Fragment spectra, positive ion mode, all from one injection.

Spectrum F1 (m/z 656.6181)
strong (>30%): 264.2685 [C18H34N+] 282.2787 [C18H36NO+] 656.6182 [C40H82NO5+ precursor]
medium (5-30%): 60.0446 [C2H6NO+] 95.0853 [C7H11+] 97.1010 [C7H13+] 252.2687 [C17H34N+] 265.2517 [C18H33O+] 265.2726 270.2805 283.2817 300.2900 [C18H38NO2+] 301.2916 356.3531 [C22H46NO2+] 638.6080 [C40H80NO4+ (H2O lost)] 639.6071
weak (<5%): 71.0849 74.0588 86.0609 90.0562 93.0706 107.0855 109.1015 [C8H13+] 121.1007 123.1162 125.0988 135.1180 139.1469 253.2693 254.2844 255.2891 280.2631 318.3011 398.3609 620.5970 640.6146
-> The ion is C40H82NO5+. tR 35.7 min.

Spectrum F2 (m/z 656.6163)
strong (>30%): 264.2686 [C18H34N+] 282.2787 [C18H36NO+] 656.6183 [C40H82NO5+ precursor]
medium (5-30%): 60.0440 [C2H6NO+] 97.1014 [C7H13+] 252.2675 265.2532 [C18H33O+] 270.2790 [C17H36NO+] 283.2824 300.2896 [C18H38NO2+] 620.5982 [C40H78NO3+ (2 H2O lost)] 638.6077 [C40H80NO4+ (H2O lost)] 639.6127
weak (<5%): 90.0556 93.0698 95.0849 97.0640 107.0850 111.1177 121.1007 [C9H13+] 123.1178 247.2435 251.1805 253.2749 254.2839 266.2550 268.2641 271.2812 284.2869 301.2941 318.3003 319.3000 356.3524 398.3620 621.6062 640.6154
-> C40H82NO5+; most likely C40H81NO5 as [M+H]+. No structure assigned. Likely class: Sphingolipids. tR 35.8 min.

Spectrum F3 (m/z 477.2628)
strong (>30%): 408.1923 [C25H28O5+•]
medium (5-30%): 280.0738 [C17H12O4+•] 281.0793 293.0818 [C18H13O4+ (C12H24O lost)] 307.0949 321.1122 [C20H17O4+ (C10H20O lost)] 331.0965 335.1270 [C21H19O4+ (C9H18O lost)] 340.1282 349.1423 [C22H21O4+ (C8H16O lost)] 353.1398 375.1563 407.1827 409.1955 410.2012 419.1837
weak (<5%): 45.0349 102.0745 182.0929 185.0804 214.0176 251.1118 268.0776 269.0692 282.0814 283.0920 305.0812 319.0932 324.1320 341.1336 347.1237 366.1650 376.1558 393.1714 475.3962 477.2585 [C30H37O5+ precursor]
-> C30H37O5+; most likely C30H36O5 as [M+H]+. No structure assigned. tR 35.8 min.

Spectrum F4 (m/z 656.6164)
strong (>30%): 264.2686 [C18H34N+] 282.2791 [C18H36NO+] 656.6186 [C40H82NO5+ precursor]
medium (5-30%): 60.0447 [C2H6NO+] 252.2688 [C17H34N+] 253.2719 265.2530 [C18H33O+] 270.2803 283.2819 300.2894 [C18H38NO2+] 301.2923 318.2992 [C18H40NO3+] 620.5959 [C40H78NO3+ (2 H2O lost)] 638.6071 [C40H80NO4+ (H2O lost)] 639.6116
weak (<5%): 74.0971 83.0858 90.0546 93.0703 95.0844 97.1016 [C7H13+] 109.1011 [C8H13+] 121.1014 123.1180 135.1170 254.2828 255.2887 266.2556 268.2639 280.2637 338.3425 398.3610 399.3672 459.2789 602.5903 640.6148
-> C40H82NO5+; most likely C40H81NO5 as [M+H]+. No structure assigned. Likely class: Sphingolipids. tR 35.8 min.

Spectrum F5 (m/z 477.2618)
strong (>30%): 408.1923 [C25H28O5+•]
medium (5-30%): 268.0721 [C16H12O4+•] 280.0741 [C17H12O4+•] 281.0797 282.0861 293.0806 [C18H13O4+ (C12H24O lost)] 307.0947 308.0986 321.1116 [C20H17O4+ (C10H20O lost)] 322.1157 335.1270 [C21H19O4+ (C9H18O lost)] 340.1309 [C20H20O5+•] 347.1260 349.1438 [C22H21O4+ (C8H16O lost)] 353.1380 [C21H21O5+ (C9H16 lost)] 365.1366 375.1592 [C24H23O4+ (C6H14O lost)] 393.1681 407.1833 409.1964 477.2621 [C30H37O5+ precursor]
weak (<5%): 74.0969 247.1685 269.0813 [C16H13O4+] 295.0906 296.0989 313.1940 337.1413 341.1360 376.1629 378.2048 389.1684 391.1984 408.2717 409.2535 419.1832
-> C30H37O5+; most likely C30H36O5 as [M+H]+. No structure assigned. tR 35.8 min.

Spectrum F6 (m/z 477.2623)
strong (>30%): 408.1924 [C25H28O5+•]
medium (5-30%): 268.0716 280.0728 [C17H12O4+•] 281.0826 282.0849 293.0814 [C18H13O4+ (C12H24O lost)] 295.0972 [C18H15O4+ (C12H22O lost)] 305.0809 [C19H13O4+ (C11H24O lost)] 319.0952 321.1114 [C20H17O4+ (C10H20O lost)] 335.1280 [C21H19O4+ (C9H18O lost)] 340.1303 347.1265 349.1457 353.1390 [C21H21O5+ (C9H16 lost)] 407.1841 [C25H27O5+ (C5H10 lost)] 409.1968 477.2621 [C30H37O5+ precursor]
weak (<5%): 83.0852 147.0778 159.0790 253.0843 279.0662 292.0732 309.1411 322.1142 324.1328 333.1117 [C21H17O4+ (C9H20O lost)] 341.1324 350.1450 352.1323 365.1385 [C22H21O5+ (C8H16 lost)] 375.1586 390.1791 393.1671 410.1998
-> C30H37O5+; most likely C30H36O5 as [M+H]+. No structure assigned. tR 35.8 min.

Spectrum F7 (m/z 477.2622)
strong (>30%): 408.1923 [C25H28O5+•] 409.1968
medium (5-30%): 268.0730 [C16H12O4+•] 280.0727 [C17H12O4+•] 281.0793 293.0813 [C18H13O4+ (C12H24O lost)] 294.0877 305.0790 321.1133 [C20H17O4+ (C10H20O lost)] 322.1172 337.1395 340.1288 341.1373 [C20H21O5+ (C10H16 lost)] 353.1379 [C21H21O5+ (C9H16 lost)] 375.1595 [C24H23O4+ (C6H14O lost)] 407.1807 477.2621 [C30H37O5+ precursor]
weak (<5%): 135.0811 266.0912 282.0830 283.0830 291.1042 295.0950 304.1088 307.0940 317.0802 329.1155 332.1030 336.1343 349.1447 350.1442 352.1309 354.1381 391.1920 394.1677 410.2042
-> C30H37O5+; most likely C30H36O5 as [M+H]+. No structure assigned. tR 35.8 min.

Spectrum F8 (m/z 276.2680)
strong (>30%): 105.0704 [C8H9+ (C11H25N lost)] 231.2108 [C17H27+ (C2H7N lost)]
medium (5-30%): 58.0722 91.0539 [C7H7+ (C12H27N lost)] 104.0627 [C8H8+•] 106.0750 117.0703 [C9H9+ (C10H25N lost)] 119.0868 147.1175 [C11H15+ (C8H19N lost)] 148.1217 149.0258 173.0498 219.0556 232.2126 276.2683 [C19H34N+ precursor]
weak (<5%): 103.0545 [C8H7+ (C11H27N lost)] 105.0325 107.0842 115.0522 121.0874 131.0889 132.0933 133.0182 140.1170 148.9807 161.1306 179.1549 183.0376 203.0780 214.0260 215.0705 232.0847 244.0602 245.1782 246.0865 258.2243
-> The ion is C19H34N+. Likely class: Benzene and substituted derivatives. tR 35.8 min.

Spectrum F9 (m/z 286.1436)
strong (>30%): 115.0546 [C9H7+ (C8H13NO3 lost)] 201.0542 [C12H9O3+ (C5H11N lost)] 286.1434 [C17H20NO3+ precursor]
medium (5-30%): 107.0849 [C8H11+ (C9H9NO3 lost)] 109.1032 113.0588 [C6H9O2+ (C11H11NO lost)] 116.0582 117.0699 [C9H9+ (C8H11NO3 lost)] 129.0706 [C10H9+ (C7H11NO3 lost)] 135.0441 [C8H7O2+ (C9H13NO lost)] 142.1209 143.0488 [C10H7O+ (C7H13NO2 lost)] 143.0715 145.1007 [C11H13+ (C6H7NO3 lost)] 158.0833 171.0445 [C11H7O2+ (C6H13NO lost)] 189.1640 202.0567 205.1585 215.0696 [C13H11O3+ (C4H9N lost)] 226.1446 240.1782 254.1120 269.1871
weak (<5%): 105.0363 107.0503 122.0980 137.1351 149.0955 [C10H13O+ (C7H7NO2 lost)] 153.0897 195.1216 226.1912 243.0602 255.9456 284.2799 284.3301
-> The ion is C17H20NO3+. Likely class: Benzodioxoles. tR 35.8 min.

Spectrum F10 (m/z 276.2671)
strong (>30%): 91.0541 [C7H7+ (C12H27N lost)] 105.0694 [C8H9+ (C11H25N lost)] 231.2108 [C17H27+ (C2H7N lost)]
medium (5-30%): 104.0627 [C8H8+•] 117.0702 [C9H9+ (C10H25N lost)] 118.0767 119.0859 [C9H11+ (C10H23N lost)] 133.1014 [C10H13+ (C9H21N lost)] 161.1331 [C12H17+ (C7H17N lost)] 232.2134 276.2664 [C19H34N+ precursor]
weak (<5%): 92.0570 103.0557 105.0451 106.0750 109.1005 110.1059 113.0687 121.0662 137.1329 147.1160 [C11H15+ (C8H19N lost)] 149.0227 169.0464 173.0861 176.1170 176.1537 185.0499 188.0989 189.1643 201.0473 204.1870 218.1612 220.2050 227.0689 247.1390 261.1141
-> The ion is C19H34N+. Likely class: Benzene and substituted derivatives. tR 35.8 min.

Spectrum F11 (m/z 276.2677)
strong (>30%): 91.0547 [C7H7+ (C12H27N lost)] 105.0701 [C8H9+ (C11H25N lost)] 231.2107 [C17H27+ (C2H7N lost)]
medium (5-30%): 117.0695 [C9H9+ (C10H25N lost)] 119.0846 [C9H11+ (C10H23N lost)] 133.1017 [C10H13+ (C9H21N lost)] 147.1156 161.1315 [C12H17+ (C7H17N lost)] 232.2149 276.2670 [C19H34N+ precursor]
weak (<5%): 92.0586 93.0720 95.0065 97.0652 97.1009 103.0546 104.0618 106.0716 124.0865 131.0870 133.0344 135.0448 141.0710 145.0659 155.0859 162.1373 175.1469 176.1640 183.0816 201.0463 211.0762 215.0852 217.0651 219.0647 231.1025 233.2153
-> The ion is C19H34N+. Likely class: Benzene and substituted derivatives. tR 35.9 min.

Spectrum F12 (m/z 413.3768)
strong (>30%): 97.0647 [C6H9O+] 109.0655 [C7H9O+] 395.3666 [C29H47+ (H2O lost)] 413.3776 [C29H49O+ precursor]
medium (5-30%): 74.0952 83.0855 [C6H11+] 96.0885 105.0706 [C8H9+] 107.0876 108.0541 109.1020 [C8H13+] 110.0691 119.0857 [C9H11+] 121.0648 [C8H9O+] 121.1006 [C9H13+] 122.1086 123.0799 [C8H11O+] 147.0818 151.1005 159.1190 161.1314 173.1331 [C13H17+] 177.1120 179.1437 [C12H19O+] 185.1331 [C14H17+] 228.0422 265.0214 269.1893 275.2731 [C20H35+ (C9H14O lost)] 328.2675 349.2985 354.3264 368.3386 395.3352 396.3653 411.3630
-> The ion is C29H49O+. Likely class: Steroids and steroid derivatives. tR 35.9 min.
Ranked candidates for C29H48O [M+H]+: 9% CC(C)C(C)CCC(C)C1CCC2C3C(C)CC4=CC(=O)CCC4(C)C3CCC12C | 8% CC(C)CCCC(C)C1CCC2C3C(CCC12C)C1(C)CCC(=O)C=C1CC3(C)C | 83% not listed

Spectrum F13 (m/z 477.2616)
strong (>30%): 408.1931 [C25H28O5+•]
medium (5-30%): 268.0740 280.0727 [C17H12O4+•] 281.0802 [C17H13O4+ (C13H24O lost)] 293.0806 [C18H13O4+ (C12H24O lost)] 321.1123 [C20H17O4+ (C10H20O lost)] 340.1306 [C20H20O5+•] 353.1390 [C21H21O5+ (C9H16 lost)] 407.1852 [C25H27O5+ (C5H10 lost)] 409.1970 477.2639 [C30H37O5+ precursor]
weak (<5%): 226.0603 240.0822 269.0792 282.0852 290.1253 293.1161 294.0867 295.0955 305.0817 306.0867 307.0970 308.1028 319.0968 320.1000 322.1154 335.1259 336.1353 341.1330 342.1326 347.1280 349.1422 354.1411 365.1376 393.1721 410.2021
-> C30H37O5+; most likely C30H36O5 as [M+H]+. No structure assigned. tR 35.9 min.

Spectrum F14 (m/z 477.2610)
strong (>30%): 408.1936 [C25H28O5+•]
medium (5-30%): 268.0732 [C16H12O4+•] 280.0732 [C17H12O4+•] 281.0807 [C17H13O4+ (C13H24O lost)] 293.0827 321.1120 [C20H17O4+ (C10H20O lost)] 340.1311 [C20H20O5+•] 353.1390 [C21H21O5+ (C9H16 lost)] 407.1861 [C25H27O5+ (C5H10 lost)] 409.1982 477.2640 [C30H37O5+ precursor]
weak (<5%): 240.0773 269.0793 282.0873 289.1225 294.0862 295.0956 305.0821 307.0963 308.0981 319.0961 320.0990 322.1167 331.0961 334.1181 335.1272 [C21H19O4+ (C9H18O lost)] 336.1323 337.1451 341.1322 347.1252 349.1431 354.1409 365.1383 375.1601 393.1719 410.2011
-> C30H37O5+; most likely C30H36O5 as [M+H]+. No structure assigned. tR 35.9 min.

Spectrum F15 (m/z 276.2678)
strong (>30%): 231.2116 [C17H27+ (C2H7N lost)]
medium (5-30%): 91.0544 [C7H7+ (C12H27N lost)] 104.0623 [C8H8+•] 105.0702 [C8H9+ (C11H25N lost)] 147.1171 [C11H15+ (C8H19N lost)] 161.1330 [C12H17+ (C7H17N lost)] 232.2144
weak (<5%): 92.0578 95.0860 103.0552 117.0705 [C9H9+ (C10H25N lost)] 119.0865 133.1018 145.0190 150.1364 159.1189 162.1349 187.0748 189.1673 276.2694 [C19H34N+ precursor]
-> The ion is C19H34N+. tR 35.9 min.

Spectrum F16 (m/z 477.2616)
strong (>30%): 408.1926 [C25H28O5+•]
medium (5-30%): 268.0724 [C16H12O4+•] 280.0729 [C17H12O4+•] 281.0812 [C17H13O4+ (C13H24O lost)] 293.0808 [C18H13O4+ (C12H24O lost)] 321.1122 [C20H17O4+ (C10H20O lost)] 340.1291 353.1382 [C21H21O5+ (C9H16 lost)] 407.1846 [C25H27O5+ (C5H10 lost)] 409.1961 477.2617 [C30H37O5+ precursor]
weak (<5%): 240.0781 269.0788 279.0642 282.0829 293.1156 294.0859 295.0978 305.0820 307.0958 [C19H15O4+ (C11H22O lost)] 319.0963 322.1201 335.1277 336.1315 337.1416 341.1334 347.1278 349.1437 354.1420 365.1384 366.1403 375.1588 393.1723 410.1998
-> C30H37O5+; most likely C30H36O5 as [M+H]+. No structure assigned. tR 35.9 min.

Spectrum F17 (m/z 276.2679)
strong (>30%): 231.2102 [C17H27+ (C2H7N lost)]
medium (5-30%): 91.0541 [C7H7+ (C12H27N lost)] 104.0623 105.0699 [C8H9+ (C11H25N lost)] 147.1167 [C11H15+ (C8H19N lost)] 232.2138
weak (<5%): 92.0572 103.0549 106.0728 117.0699 119.0860 133.1020 161.1321 175.1461 276.2683 [C19H34N+ precursor]
-> The ion is C19H34N+. Likely class: Benzene and substituted derivatives. tR 35.9 min.

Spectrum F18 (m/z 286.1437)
strong (>30%): 115.0538 [C9H7+ (C8H13NO3 lost)] 135.0434 [C8H7O2+ (C9H13NO lost)] 201.0538 [C12H9O3+ (C5H11N lost)] 286.1430 [C17H20NO3+ precursor]
medium (5-30%): 89.0402 113.0592 [C6H9O2+ (C11H11NO lost)] 121.0858 [C5H13O3+ (C12H7N lost)] 124.1140 125.1294 131.0908 137.0963 [C9H13O+ (C8H7NO2 lost)] 141.0722 143.0511 144.0503 146.0958 [C10H12N+ (C7H8O3 lost)] 149.0942 158.0797 159.0431 [C10H7O2+ (C7H13NO lost)] 159.0854 161.0576 164.0610 171.0434 [C11H7O2+ (C6H13NO lost)] 177.1637 188.1473 193.1240 196.1052 197.1332 [C15H17+ (C2H3NO3 lost)] 202.0569 202.1641 209.0822 217.1942 244.0713 267.0426 269.2232 275.7261 284.2934
-> The ion is C17H20NO3+. Likely class: Benzodioxoles. tR 35.9 min.

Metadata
Species: Stereospermum acuminatissimum
Study design: Dereplication of iridoid-type compounds in an extract of Stereospermum acuminatissimum using GNPS molecular networking.
Dataset: extraction of irridoids from stereospermum genus.
MassIVE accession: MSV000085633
